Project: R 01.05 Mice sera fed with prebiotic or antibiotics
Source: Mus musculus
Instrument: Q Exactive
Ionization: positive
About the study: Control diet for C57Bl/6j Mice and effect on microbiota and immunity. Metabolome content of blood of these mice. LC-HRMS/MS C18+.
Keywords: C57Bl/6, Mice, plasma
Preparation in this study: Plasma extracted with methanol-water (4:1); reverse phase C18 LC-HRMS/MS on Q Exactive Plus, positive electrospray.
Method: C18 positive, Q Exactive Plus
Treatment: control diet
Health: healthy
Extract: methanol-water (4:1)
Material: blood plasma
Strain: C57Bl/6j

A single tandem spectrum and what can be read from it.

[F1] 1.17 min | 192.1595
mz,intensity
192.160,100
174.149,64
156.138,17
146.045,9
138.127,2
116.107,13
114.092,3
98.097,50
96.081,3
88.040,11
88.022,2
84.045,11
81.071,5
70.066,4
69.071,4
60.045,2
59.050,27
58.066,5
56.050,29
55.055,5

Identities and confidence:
F1 (192.1595): Level 3: C9H21NO3 | [M+H]+ | Triisopropanolamine or isomer | CC(O)CN(CC(C)O)CC(C)O.
Assigned peaks: 55.055: C4H7+; 56.050: C3H6N+; 58.066: C3H8N+; 59.050: C3H7O+; 69.071: C5H9+; 70.066: C4H8N+; 81.071: C6H9+; 96.081: C6H10N+ (C3H12O3 lost); 98.097: C6H12N+ (C3H10O3 lost); 114.092: C6H12NO+ (C3H10O2 lost); 116.107: C6H14NO+ (C3H8O2 lost); 156.138: C9H18NO+ (2 H2O lost); 174.149: C9H20NO2+ (H2O lost); 192.160: C9H22NO3+ precursor
